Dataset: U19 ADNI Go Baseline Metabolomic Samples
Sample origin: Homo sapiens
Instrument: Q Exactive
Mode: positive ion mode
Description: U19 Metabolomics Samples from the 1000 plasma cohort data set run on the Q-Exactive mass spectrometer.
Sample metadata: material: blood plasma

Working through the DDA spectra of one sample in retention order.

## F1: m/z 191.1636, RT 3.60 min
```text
- 57.0705|22 <C4H9+>
- 59.0497|100 <C3H7O+>
- 60.0530|4
- 100.0244|5
- 105.9630|4
- 107.9600|3
- 110.0087|11
- 111.0097|2
- 128.0190|62
- 129.0198|6
- 133.0642|3
- 146.0295|5
- 151.0350|3
```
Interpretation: Ion C10H23O3+, likely [M+H]+ of C10H22O3; structure open. Class: Organooxygen compounds.
Candidates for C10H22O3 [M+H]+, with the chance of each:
1-(1-butoxypropan-2-yloxy)propan-2-ol, CCCCOCC(C)OCC(C)O, p=27%
2-(2-butoxypropoxy)propan-1-ol, CCCCOC(C)COC(C)CO, p=5%
3-(3-butoxypropoxy)propan-1-ol, CCCCOCCCOCCCO (in silico), p=3%
1-(2-butoxypropoxy)propan-2-ol, CCCCOC(C)COCC(C)O, p=3%
other, p=62%

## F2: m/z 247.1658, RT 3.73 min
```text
- 70.0656|3
- 88.0760|8
- 90.9769|2
- 102.0914|2
- 106.0861|5
- 124.0867|100 <C6H10N3+>
- 125.0901|7
- 148.0863|3
- 165.1129|3
- 228.2315|6
- 247.1658|3 <precursor>
```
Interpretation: Composition C12H19N6+; not identified further.

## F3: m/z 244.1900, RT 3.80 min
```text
- 81.0702|10 <C6H9+>
- 83.0858|8 <C6H11+>
- 95.0857|7 <C7H11+>
- 97.1013|6 <C7H13+>
- 107.0855|7 <C8H11+>
- 121.1010|7 <C9H13+>
- 163.1476|16 <C12H19+>
- 173.1319|5 <C13H17+>
- 180.1741|33 <C12H22N+>
- 181.1581|6 <C12H21O+>
- 198.1846|5 <C12H24NO+>
- 208.1689|13 <C13H22NO+>
- 226.1794|100 <C13H24NO2+>
- 227.1827|17
```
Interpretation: Ion C13H26NO3+, likely [M+H]+ of C13H25NO3; structure open. Class: Fatty Acyls.
Candidates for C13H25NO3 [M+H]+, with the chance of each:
13-amino-13-oxotridecanoic acid, NC(=O)CCCCCCCCCCCC(=O)O (in silico), p=21%
other, p=79%

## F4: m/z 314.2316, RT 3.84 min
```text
- 60.0813|10 <C3H10N+>
- 62.9822|4
- 64.9780|6
- 80.9482|4
- 85.0287|100 <C4H5O2+>
- 86.0321|5
- 90.9768|7
- 135.1164|7 <C10H15+>
- 144.1015|4 <C7H14NO2+>
- 149.0592|13 <C9H9O2+>
- 152.1048|3
- 255.1585|5 <C14H23O4+>
- 308.6986|3
- 314.2317|47 <precursor>
```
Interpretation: acylcarnitine; CAR 10:1; C17H31NO4; [M+H]+. The chain is known only by its carbons and double bonds.

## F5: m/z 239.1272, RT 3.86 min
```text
- 57.0341|6 <C3H5O+>
- 59.0498|83 <C3H7O+>
- 80.9482|7
- 90.9769|15
- 100.1122|24
- 105.0335|100 <C7H5O+>
- 106.0369|6
- 107.0857|4 <C8H11+>
- 121.1011|4 <C9H13+>
- 126.1275|7
- 163.0748|88 <C10H11O2+>
- 164.0783|15
- 167.1539|12
- 190.8529|4
```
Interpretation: Ion C13H19O4+, likely [M+H]+ of C13H18O4; structure open. Class: Benzene and substituted derivatives.
Candidates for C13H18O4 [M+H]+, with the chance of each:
1-(1-hydroxypropan-2-yloxy)propan-2-yl benzoate, CC(CO)OCC(C)OC(=O)c1ccccc1, p=5%
3-(3-hydroxypropoxy)propyl benzoate, O=C(OCCCOCCCO)c1ccccc1, p=4%
1-(2-hydroxypropoxy)propan-2-yl benzoate, CC(O)COCC(C)OC(=O)c1ccccc1, p=3%
other, p=88%

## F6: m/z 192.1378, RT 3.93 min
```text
- 72.0449|3
- 100.0244|3
- 100.0758|5 <C5H10NO+>
- 107.9597|3
- 110.0089|6
- 119.0490|100 <C8H7O+>
- 120.0522|11
- 128.0190|42
- 129.0198|5
- 130.0165|8
- 135.0437|11
- 146.0293|5
- 149.0594|3
- 192.1376|66 <precursor>
```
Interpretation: Composition C12H18NO+; not identified further. Class: Benzene and substituted derivatives.

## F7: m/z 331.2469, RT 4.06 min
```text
- 71.0860|19 <C5H11+>
- 80.9482|20
- 81.0702|18 <C6H9+>
- 85.1015|23 <C6H13+>
- 93.0702|19 <C7H9+>
- 95.0857|29 <C7H11+>
- 113.0961|20 <C7H13O+>
- 121.1010|29 <C9H13+>
- 128.9532|33
- 139.1113|27 <C9H15O+>
- 203.1272|22 <C10H19O4+>
- 277.2154|50 <C18H29O2+>
- 295.2259|100 <C18H31O3+>
- 296.2288|21
```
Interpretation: Ion C18H35O5+, likely [M+H]+ of C18H34O5; structure open.

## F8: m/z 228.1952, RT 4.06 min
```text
- 55.0549|18 <C4H7+>
- 67.0547|29 <C5H7+>
- 69.0704|21 <C5H9+>
- 81.0702|43 <C6H9+>
- 83.0858|42 <C6H11+>
- 93.0701|13 <C7H9+>
- 95.0857|100 <C7H11+>
- 97.1013|29 <C7H13+>
- 109.1012|61 <C8H13+>
- 119.0854|18 <C9H11+>
- 133.1008|22 <C10H13+>
- 147.1164|13 <C11H15+>
- 175.1476|63 <C13H19+>
- 193.1581|26 <C13H21O+>
```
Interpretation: Composition C13H26NO2+; not identified further. Class: Fatty Acyls.

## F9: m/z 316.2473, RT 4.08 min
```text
- 60.0813|8 <C3H10N+>
- 80.9482|11
- 85.0287|100 <C4H5O2+>
- 90.9769|24
- 95.9997|6
- 101.1013|6
- 107.0853|6 <C8H11+>
- 189.0126|6
- 221.9195|7
- 235.2010|6
- 249.9136|7
- 250.1768|19
- 257.1738|8 <C14H25O4+>
- 316.2471|47 <precursor>
```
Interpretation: Fragments are those of a acylcarnitine. Mass fits CAR 10:0, C17H33NO4, as [M+H]+.

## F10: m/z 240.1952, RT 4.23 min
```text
- 67.0547|32 <C5H7+>
- 69.0704|43 <C5H9+>
- 81.0702|61 <C6H9+>
- 83.0859|21 <C6H11+>
- 95.0857|100 <C7H11+>
- 100.1122|50
- 107.0856|25 <C8H11+>
- 109.1013|34 <C8H13+>
- 111.1168|24 <C8H15+>
- 121.1010|52 <C9H13+>
- 159.9686|29
- 198.2211|39
- 223.1688|21 <C14H23O2+>
- 240.1953|21 <precursor>
```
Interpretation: Composition C14H26NO2+; not identified further.

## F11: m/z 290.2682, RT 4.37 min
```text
- 56.0501|6 <C3H6N+>
- 57.0705|3 <C4H9+>
- 58.0657|4 <C3H8N+>
- 71.0860|2 <C5H11+>
- 74.0605|7 <C3H8NO+>
- 86.0603|2 <C4H8NO+>
- 88.0760|7 <C4H10NO+>
- 90.9769|3
- 118.0861|4 <C5H12NO2+>
- 122.0811|8 <C4H12NO3+>
- 242.2471|34 <C15H32NO+>
- 243.2506|6
- 272.2569|2
- 290.2681|100 <precursor>
```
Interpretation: Ion C16H36NO3+, likely [M+H]+ of C16H35NO3; structure open. Class: Organonitrogen compounds.
Candidates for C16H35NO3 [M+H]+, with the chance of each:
N,N-bis(2-hydroxyethyl)dodecan-1-amine oxide, CCCCCCCCCCCC[N+]([O-])(CCO)CCO, p=49%
other, p=51%

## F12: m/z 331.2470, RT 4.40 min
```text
- 69.0704|20 <C5H9+>
- 81.0702|29 <C6H9+>
- 85.1015|34 <C6H13+>
- 95.0857|41 <C7H11+>
- 107.0855|22 <C8H11+>
- 113.0961|36 <C7H13O+>
- 121.1010|51 <C9H13+>
- 128.9533|42
- 139.1115|46 <C9H15O+>
- 147.1164|22 <C11H15+>
- 185.1169|25
- 203.1274|24 <C10H19O4+>
- 277.2155|49 <C18H29O2+>
- 295.2258|100 <C18H31O3+>
```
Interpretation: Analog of FA 18:1;O2; mass difference +15.9949, +O. That gives C18H34O5 ([M+H]+). Treat the relationship as a lead only.

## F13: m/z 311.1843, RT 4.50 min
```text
- 57.0705|14 <C4H9+>
- 90.9769|5
- 153.0542|8 <C8H9O3+>
- 181.0488|4 <C9H9O4+>
- 191.1062|4
- 209.1166|100 <C12H17O3+>
- 210.1200|12
- 237.1114|83 <C13H17O4+>
- 238.1148|13
- 248.9000|4
- 255.1221|17 <C13H19O5+>
- 269.1115|13
- 293.1737|8 <C17H25O4+>
- 311.1833|6 <precursor>
```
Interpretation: Best ion formula, uncertain: C17H27O5+.

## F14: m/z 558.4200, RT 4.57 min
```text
- 57.0705|36 <C4H9+>
- 59.0497|97 <C3H7O+>
- 80.9482|12
- 87.0807|15 <C5H11O+>
- 89.0599|100 <C4H9O2+>
- 90.9769|18
- 101.0597|9 <C5H9O2+>
- 101.0963|23 <C6H13O+>
- 103.0755|36 <C5H11O2+>
- 131.1065|16 <C7H15O2+>
- 133.0856|16 <C6H13O3+>
- 145.1218|22 <C8H17O2+>
- 159.1374|33 <C9H19O2+>
- 203.1636|20 <C11H23O3+>
```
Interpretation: Ion C27H60NO10+, likely [M+NH4]+ of C27H56O10; structure open. Class: Organooxygen compounds.

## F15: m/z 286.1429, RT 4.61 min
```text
- 69.0704|5 <C5H9+>
- 80.9482|8
- 82.9453|15
- 84.0811|4 <C5H10N+>
- 86.0968|5 <C5H12N+>
- 90.9769|7
- 112.0756|5 <C6H10NO+>
- 135.0437|19 <C8H7O2+>
- 143.0488|6 <C10H7O+>
- 171.0435|4 <C11H7O2+>
- 173.0589|4 <C11H9O2+>
- 201.0541|100 <C12H9O3+>
- 202.0573|16
- 286.1429|89 <precursor>
```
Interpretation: [M+H]+ of C17H19NO3. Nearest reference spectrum Piperine, O=C(C=CC=Cc1ccc2c(c1)OCO2)N1CCCCC1; the fit is partial, so an isomer is as likely. Belongs to Alkaloids and derivatives.

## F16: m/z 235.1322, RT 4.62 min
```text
- 57.0705|94 <C4H9+>
- 58.0738|5
- 80.9482|4
- 90.9769|17
- 98.9190|4
- 151.0749|7 <C9H11O2+>
- 161.0596|11 <C10H9O2+>
- 162.0672|3
- 172.9769|11
- 179.0697|74 <C10H11O3+>
- 180.0724|10
- 189.1266|5 <C13H17O+>
- 217.1217|12 <C14H17O2+>
- 235.1321|100 <precursor>
```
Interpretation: Ion C14H19O3+, likely [M+H]+ of C14H18O3; structure open.
Candidates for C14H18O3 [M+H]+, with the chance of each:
7-tert-butyl-5,8-dihydroxy-3,4-dihydro-2H-naphthalen-1-one, CC(C)(C)c1cc(O)c2c(c1O)C(=O)CCC2, p=9%
1-(3-acetyl-5-tert-butyl-2-hydroxyphenyl)ethanone, CC(=O)c1cc(C(C)(C)C)cc(C(C)=O)c1O, p=4%
CC(C)(C)c1cc(C(=O)O)c(O)c2c1CCC2, p=4%
other, p=83%

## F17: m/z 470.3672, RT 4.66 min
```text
- 57.0705|17 <C4H9+>
- 59.0498|100 <C3H7O+>
- 80.9482|7
- 87.0444|7 <C4H7O2+>
- 87.0807|10 <C5H11O+>
- 89.0600|53 <C4H9O2+>
- 90.9769|7
- 101.0962|13 <C6H13O+>
- 103.0755|21 <C5H11O2+>
- 117.0908|6 <C6H13O2+>
- 133.0856|17 <C6H13O3+>
- 145.1218|7 <C8H17O2+>
- 147.1013|9 <C7H15O3+>
- 159.1376|27 <C9H19O2+>
```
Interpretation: Ion C23H52NO8+, likely [M+NH4]+ of C23H48O8; structure open. Class: Organooxygen compounds.
Candidates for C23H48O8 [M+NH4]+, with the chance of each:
CCCCOCCCOCCOCCOCCOCCOCCOCCOCCCC (in silico), p=8%
CCCCCOCCOCCOCCOCCOCCOCCOCCOCCCC, p=4%
other, p=88%

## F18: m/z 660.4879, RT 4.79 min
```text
- 55.0549|15 <C4H7+>
- 57.0705|26 <C4H9+>
- 59.0498|100 <C3H7O+>
- 83.0858|8 <C6H11+>
- 87.0807|8 <C5H11O+>
- 89.0600|78 <C4H9O2+>
- 101.0962|18 <C6H13O+>
- 103.0755|24 <C5H11O2+>
- 133.0857|15 <C6H13O3+>
- 145.1220|15 <C8H17O2+>
- 147.1010|9 <C7H15O3+>
- 159.1374|39 <C9H19O2+>
- 203.1632|14 <C11H23O3+>
- 329.0298|8
```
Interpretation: Ion C32H70NO12+, likely [M+NH4]+ of C32H66O12; structure open. Class: Organooxygen compounds.

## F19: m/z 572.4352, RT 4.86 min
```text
- 55.0548|12 <C4H7+>
- 57.0705|18 <C4H9+>
- 59.0498|100 <C3H7O+>
- 83.0858|10 <C6H11+>
- 89.0600|55 <C4H9O2+>
- 90.9769|7
- 101.0597|10 <C5H9O2+>
- 101.0961|18 <C6H13O+>
- 103.0754|35 <C5H11O2+>
- 131.1062|7 <C7H15O2+>
- 133.0859|9 <C6H13O3+>
- 145.1221|9 <C8H17O2+>
- 147.1011|10 <C7H15O3+>
- 159.1374|39 <C9H19O2+>
```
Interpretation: Ion C28H62NO10+, likely [M+NH4]+ of C28H58O10; structure open. Class: Organooxygen compounds.

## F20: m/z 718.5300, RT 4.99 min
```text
- 55.0550|18 <C4H7+>
- 57.0705|27 <C4H9+>
- 59.0498|100 <C3H7O+>
- 83.0860|11 <C6H11+>
- 87.0809|21 <C5H11O+>
- 89.0600|72 <C4H9O2+>
- 101.0961|33 <C6H13O+>
- 103.0754|37 <C5H11O2+>
- 131.1066|12 <C7H15O2+>
- 133.0858|9 <C6H13O3+>
- 145.1221|22 <C8H17O2+>
- 147.1015|9 <C7H15O3+>
- 159.1375|45 <C9H19O2+>
- 203.1640|8 <C11H23O3+>
```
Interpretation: Ion C35H76NO13+, likely [M+NH4]+ of C35H72O13; structure open. Class: Organooxygen compounds.

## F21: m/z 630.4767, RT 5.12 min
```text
- 57.0705|14 <C4H9+>
- 59.0497|100 <C3H7O+>
- 87.0807|4 <C5H11O+>
- 89.0600|17 <C4H9O2+>
- 101.0600|5 <C5H9O2+>
- 101.0964|5 <C6H13O+>
- 103.0754|16 <C5H11O2+>
- 115.1118|12 <C7H15O+>
- 159.1375|19 <C9H19O2+>
- 173.1530|7 <C10H21O2+>
- 217.1788|6 <C12H25O3+>
- 258.7830|5
- 361.2706|4
- 622.5011|5
```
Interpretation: Ion C31H68NO11+, likely [M+NH4]+ of C31H64O11; structure open. Class: Organooxygen compounds.

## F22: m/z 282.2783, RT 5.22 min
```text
- 55.0549|13 <C4H7+>
- 57.0705|17 <C4H9+>
- 60.0450|20 <C2H6NO+>
- 69.0704|27 <C5H9+>
- 71.0861|8 <C5H11+>
- 81.0701|5 <C6H9+>
- 83.0859|30 <C6H11+>
- 85.1015|6 <C6H13+>
- 90.9770|9
- 97.1013|17 <C7H13+>
- 111.1168|9 <C8H15+>
- 125.1324|9 <C9H17+>
- 240.2678|36 <C16H34N+>
- 282.2782|100 <precursor>
```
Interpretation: Composition C18H36NO+; not identified further.
Candidates, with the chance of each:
N-[(E)-hexadec-2-enyl]acetamide, CCCCCCCCCCCCCC=CCNC(C)=O as [M+H]+, p=44%
N-[(2S,3R)-3-hydroxyhexadecan-2-yl]acetamide, CCCCCCCCCCCCCC(O)C(C)NC(C)=O as [M+H-H2O]+, p=8%
other, p=48%

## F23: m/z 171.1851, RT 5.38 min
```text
- 72.0449|7
- 72.0812|5 <C4H10N+>
- 88.9529|4
- 89.0712|11
- 90.9035|3
- 100.1122|100 <C6H14N+>
- 101.1156|5
- 109.1012|4
- 128.1431|11 <C8H18N+>
- 130.0607|3
- 131.9295|5
- 142.1460|4
- 149.9400|11
- 171.1852|4 <precursor>
```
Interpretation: Ion C10H23N2+, likely [M+H]+ of C10H22N2; structure open.

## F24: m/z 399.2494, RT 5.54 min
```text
- 55.0549|35 <C4H7+>
- 57.0705|76 <C4H9+>
- 58.0738|4
- 59.0498|8 <C3H7O+>
- 83.0858|36 <C6H11+>
- 98.9843|17 <H4O4P+>
- 101.0962|35 <C6H13O+>
- 124.9996|6 <C2H6O4P+>
- 143.0100|20 <C2H8O5P+>
- 199.0723|100 <C6H16O5P+>
- 200.0756|9
- 299.1607|38 <C12H28O6P+>
- 300.1641|7
- 399.2493|5 <precursor>
```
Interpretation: [M+H]+ of C18H39O7P: Tri(butoxyethyl)phosphate, CCCCOCCOP(=O)(OCCOCCCC)OCCOCCCC. Class: Organic phosphoric acids and derivatives.
Candidates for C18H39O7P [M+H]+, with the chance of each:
Tri(butoxyethyl)phosphate, CCCCOCCOP(=O)(OCCOCCCC)OCCOCCCC, p=97%
other, p=3%

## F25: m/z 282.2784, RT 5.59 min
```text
- 55.0549|9 <C4H7+>
- 57.0705|16 <C4H9+>
- 60.0450|20 <C2H6NO+>
- 69.0703|17 <C5H9+>
- 71.0861|7 <C5H11+>
- 80.9481|13
- 81.0704|9 <C6H9+>
- 83.0859|28 <C6H11+>
- 90.9770|8
- 95.0858|9 <C7H11+>
- 97.1014|21 <C7H13+>
- 111.1168|11 <C8H15+>
- 240.2677|29 <C16H34N+>
- 282.2781|100 <precursor>
```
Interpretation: Composition C18H36NO+; not identified further.

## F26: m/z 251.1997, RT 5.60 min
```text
- 57.0705|14 <C4H9+>
- 67.0548|12 <C5H7+>
- 80.9482|31
- 81.0703|11 <C6H9+>
- 85.1015|47 <C6H13+>
- 93.0703|11 <C7H9+>
- 95.0858|20 <C7H11+>
- 107.0858|8 <C8H11+>
- 109.1013|8 <C8H13+>
- 113.0962|30 <C7H13O+>
- 121.1013|11 <C9H13+>
- 123.0803|100 <C8H11O+>
- 123.1167|9 <C9H15+>
- 124.0839|12
```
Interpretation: Composition C16H27O2+; not identified further.

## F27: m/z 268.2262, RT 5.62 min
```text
- 57.0706|34 <C4H9+>
- 69.0703|100 <C5H9+>
- 80.9482|40
- 83.0859|57 <C6H11+>
- 90.9768|53
- 95.0857|48 <C7H11+>
- 97.1012|37 <C7H13+>
- 109.1012|89 <C8H13+>
- 111.1169|28 <C8H15+>
- 123.0802|36 <C8H11O+>
- 123.1166|52 <C9H15+>
- 137.1323|34 <C10H17+>
- 191.1794|29 <C14H23+>
- 226.2525|36
```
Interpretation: Composition C16H30NO2+; not identified further.

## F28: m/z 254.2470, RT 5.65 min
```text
- 55.0549|17 <C4H7+>
- 57.0705|22 <C4H9+>
- 60.0450|24 <C2H6NO+>
- 69.0704|42 <C5H9+>
- 71.0861|15 <C5H11+>
- 80.9482|15
- 83.0858|36 <C6H11+>
- 97.1014|24 <C7H13+>
- 109.1010|11 <C8H13+>
- 111.1168|11 <C8H15+>
- 125.1322|16 <C9H17+>
- 128.9532|19
- 212.2364|35 <C14H30N+>
- 254.2470|100 <precursor>
```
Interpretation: Composition C16H32NO+; not identified further.
Candidates, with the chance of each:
N-[(Z)-tetradec-9-enyl]acetamide, CCCCC=CCCCCCCCCNC(C)=O as [M+H]+, p=12%
N-(3-hydroxytetradecan-2-yl)acetamide, CCCCCCCCCCCC(O)C(C)NC(C)=O as [M+H-H2O]+, p=7%
other, p=81%

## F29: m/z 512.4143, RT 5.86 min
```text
- 87.0444|3
- 89.0599|100 <C4H9O2+>
- 90.0633|5
- 90.9769|4
- 133.0856|70 <C6H13O3+>
- 134.0889|4
- 177.1115|12 <C8H17O4+>
- 239.1479|4
- 283.1747|3
- 327.2001|34 <C14H31O8+>
- 328.2022|5
```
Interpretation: Ion C26H58NO8+, likely [M+NH4]+ of C26H54O8; structure open. Class: Organooxygen compounds.
Candidates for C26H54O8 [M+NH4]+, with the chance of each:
Dodecylheptaglycol, CCCCCCCCCCCCOCCOCCOCCOCCOCCOCCOCCO, p=30%
CCCCCCCCCCC(C)OCCOCCOCCOCCOCCOCCOCCO (in silico), p=5%
other, p=65%

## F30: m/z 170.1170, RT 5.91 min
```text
- 55.0549|6 <C4H7+>
- 67.0547|16 <C5H7+>
- 72.0449|10 <C3H6NO+>
- 79.0546|11 <C6H7+>
- 89.0712|18
- 93.0700|21 <C7H9+>
- 100.1122|100 <C6H14N+>
- 107.0854|17 <C8H11+>
- 109.1011|29 <C8H13+>
- 111.0804|7 <C7H11O+>
- 125.0959|9 <C8H13O+>
- 135.0800|26 <C9H11O+>
- 153.0904|7 <C9H13O2+>
- 155.1061|6
```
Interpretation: Best ion formula, uncertain: C9H16NO2+.

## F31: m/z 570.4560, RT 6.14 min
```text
- 87.0443|4
- 89.0599|100 <C4H9O2+>
- 90.0633|4
- 133.0856|59 <C6H13O3+>
- 134.0890|3
- 177.1115|13 <C8H17O4+>
- 283.1737|3
- 371.2262|15 <C16H35O9+>
- 372.2297|3
```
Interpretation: Ion C29H64NO9+, likely [M+NH4]+ of C29H60O9; structure open. Class: Organooxygen compounds.
Candidates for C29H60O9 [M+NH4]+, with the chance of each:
CCCCCCCCCCCC(C)OCCOCCOCCOCCOCCOCCOCCOCCO, p=26%
CCCCCCCCCCCCCOCCOCCOCCOCCOCCOCCOCCOCCO, p=14%
CCCCCCCCCCC(CC)OCCOCCOCCOCCOCCOCCOCCOCCO (in silico), p=4%
CCCCCCC(CCCCCC)OCCOCCOCCOCCOCCOCCOCCOCCO (in silico), p=3%
other, p=53%

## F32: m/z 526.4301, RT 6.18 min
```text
- 87.0446|3
- 89.0600|100
- 90.0633|4
- 90.9770|2
- 133.0856|74
- 134.0888|5
- 177.1117|12
- 239.1487|2
- 283.1743|4
- 327.2003|32 <C14H31O8+>
- 328.2044|5
```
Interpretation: Ion C27H60NO8+, likely [M+NH4]+ of C27H56O8; structure open. Class: Organooxygen compounds.
Candidates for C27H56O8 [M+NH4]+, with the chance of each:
CCCCCCCCCCCCCOCCOCCOCCOCCOCCOCCOCCO, p=19%
CCCCCCCCCCCC(C)OCCOCCOCCOCCOCCOCCOCCO (in silico), p=10%
other, p=71%

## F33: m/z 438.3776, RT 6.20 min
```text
- 57.0705|2
- 89.0600|100
- 90.0633|4
- 90.9770|2
- 133.0856|68
- 134.0888|5
- 151.0961|5 <C6H15O4+>
- 177.1115|8
- 195.1221|4
- 239.1480|65 <C10H23O6+>
- 240.1514|9
```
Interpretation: Ion C23H52NO6+, likely [M+NH4]+ of C23H48O6; structure open. Class: Organooxygen compounds.
Candidates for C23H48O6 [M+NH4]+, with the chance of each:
2-[2-[2-[2-(2-tridecoxyethoxy)ethoxy]ethoxy]ethoxy]ethanol, CCCCCCCCCCCCCOCCOCCOCCOCCOCCO, p=13%
CCCCCCCCCCCC(C)OCCOCCOCCOCCOCCO (in silico), p=8%
CCCCCCCC(CCCCC)OCCOCCOCCOCCOCCO, p=3%
other, p=76%
